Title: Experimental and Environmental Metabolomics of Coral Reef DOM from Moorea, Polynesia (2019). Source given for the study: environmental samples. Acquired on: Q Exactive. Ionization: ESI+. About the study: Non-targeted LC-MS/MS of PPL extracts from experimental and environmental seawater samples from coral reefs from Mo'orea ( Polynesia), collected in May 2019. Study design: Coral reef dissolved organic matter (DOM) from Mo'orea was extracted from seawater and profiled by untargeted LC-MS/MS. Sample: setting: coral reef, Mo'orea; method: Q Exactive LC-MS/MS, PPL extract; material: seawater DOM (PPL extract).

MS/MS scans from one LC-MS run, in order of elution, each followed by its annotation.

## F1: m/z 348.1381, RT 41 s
95.0605 , 0.02
98.0060 , 0.02
102.0551 , 0.04 C4H8NO2+
127.0325 , 0.08 C5H7N2S+
139.0326 , 1.00 C6H7N2S+
140.0404 , 0.02
141.0480 , 0.02
303.0802 , 0.05 C15H15N2O3S+ (loss of C2H7N)
348.1422 , 0.21
Annotation?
Formula C17H21N3O3S ([M+H]+), rings plus double bonds: 9. No structure assigned.

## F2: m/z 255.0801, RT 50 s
131.0731 , 0.05
159.0680 , 0.15 C10H9NO+•
160.0759 , 0.05 C10H10NO+ (loss of CH5NO2S)
176.0709 , 0.03
210.0585 , 0.03
238.0535 , 1.00 C11H12NO3S+ (loss of NH3)
255.0798 , 0.36 C11H15N2O3S+ (precursor)
Which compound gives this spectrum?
Likely formula C11H14N2O3S ([M+H]+, ion C11H15N2O3S+).

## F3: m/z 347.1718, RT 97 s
84.0809 , 1.00 C5H10N+
101.1072 , 0.02
120.0811 , 0.03
126.0552 , 0.04 C6H8NO2+
134.0602 , 0.04 C8H8NO+
138.0550 , 0.27 C7H8NO2+
144.0658 , 0.04
168.0657 , 0.05 C8H10NO3+ (loss of C9H13N3O)
186.0763 , 0.02
227.1180 , 0.02
247.0716 , 0.74 C12H11N2O4+ (loss of C5H12N2)
255.1156 , 0.03
313.1185 , 0.05
330.1467 , 0.05
347.1667 , 0.20
Best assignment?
Likely formula C17H22N4O4 ([M+H]+, ion C17H23N4O4+).
Ranked candidates for C17H22N4O4 [M+H]+: Chromophore (lys-tyr-gly), NCCCCC(N)C1=NC(=Cc2ccc(O)cc2)C(=O)N1CC(=O)O 0.41; not listed 0.59

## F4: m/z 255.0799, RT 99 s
131.0730 , 0.05
159.0680 , 0.15 C10H9NO+•
210.0583 , 0.04 C10H12NO2S+ (loss of CH3NO)
238.0534 , 1.00 C11H12NO3S+ (loss of NH3)
255.0798 , 0.34 C11H15N2O3S+ (precursor)
What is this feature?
Likely formula C11H14N2O3S ([M+H]+, ion C11H15N2O3S+).

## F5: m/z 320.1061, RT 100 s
116.0706 , 0.14 C5H10NO2+
124.0868 , 0.03 C6H10N3+ (loss of C9H8O3S)
127.0325 , 0.65 C5H7N2S+ (loss of C10H11NO3)
139.0324 , 0.37 C6H7N2S+ (loss of C9H11NO3)
140.0403 , 0.03
141.0480 , 0.11 C6H9N2S+ (loss of C9H9NO3)
154.0436 , 0.11 C6H8N3S+ (loss of C9H10O3)
168.0769 , 0.29 C7H10N3O2+ (loss of C8H8OS)
170.0928 , 0.04 C7H12N3O2+ (loss of C8H6OS)
175.0869 , 0.07 C10H11N2O+ (loss of C5H7NO2S)
201.1114 , 0.03
221.0939 , 0.09
239.0916 , 0.03
246.0825 , 0.05
267.0867 , 0.03
267.1227 , 0.03
274.0994 , 0.03
275.0526 , 0.03
275.0855 , 0.05 C14H15N2O2S+ (loss of CH3NO)
285.0968 , 0.04
302.1468 , 0.03
320.1074 , 1.00 C15H18N3O3S+ (precursor)
Which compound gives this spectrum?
Likely formula C15H17N3O3S ([M+H]+, ion C15H18N3O3S+).

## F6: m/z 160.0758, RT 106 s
83.0495 , 0.01
86.0602 , 0.03
90.9476 , 0.01
96.0442 , 0.01
100.0758 , 0.11
101.0594 , 0.01
113.9638 , 0.08
114.0552 , 0.01
114.0913 , 0.02
115.0542 , 0.02 C9H7+ (loss of CH3NO)
117.0570 , 0.01
118.0651 , 0.06 C8H8N+ (loss of C2H2O)
125.0598 , 0.01
128.0706 , 0.01
131.9743 , 0.03
132.0445 , 0.08 C8H6NO+ (loss of C2H4)
132.0809 , 0.21 C9H10N+ (loss of CO)
142.0655 , 0.06 C10H8N+ (loss of H2O)
142.0858 , 0.02
143.0607 , 0.01
143.0706 , 0.01
160.0758 , 1.00 C10H10NO+ (precursor)
Which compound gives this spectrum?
Composition C10H10NO+; not identified further.

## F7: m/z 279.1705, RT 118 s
147.0918 , 1.00 C9H11N2+ (loss of C6H12O3)
162.0915 , 0.06 C10H12NO+ (loss of C5H11NO2)
261.1238 , 0.05
279.1711 , 0.82 C15H23N2O3+ (precursor)
Annotation?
Best ion formula, uncertain: C15H23N2O3+.

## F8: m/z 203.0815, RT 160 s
79.0545 , 0.07 C6H7+ (loss of C5H4N2O2)
83.0493 , 0.03
93.0700 , 0.04
95.0855 , 0.02
97.0649 , 0.03
101.0597 , 0.03
107.0493 , 0.04
111.0804 , 0.03
121.0648 , 0.02
125.0598 , 0.03
125.0964 , 0.02
130.0652 , 0.11 C9H8N+ (loss of C2H3NO2)
132.0809 , 0.07 C9H10N+ (loss of C2HNO2)
139.0754 , 0.05
158.0603 , 0.04 C10H8NO+ (loss of CH3NO)
159.0918 , 1.00 C10H11N2+ (loss of CO2)
160.0758 , 0.15 C10H10NO+ (loss of HNCO)
161.0711 , 0.17 C9H9N2O+ (loss of C2H2O)
167.0706 , 0.03
175.0870 , 0.10 C10H11N2O+ (loss of CO)
185.0704 , 0.04
203.0817 , 0.97 C11H11N2O2+ (precursor)
What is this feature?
Composition C11H11N2O2+; not identified further.
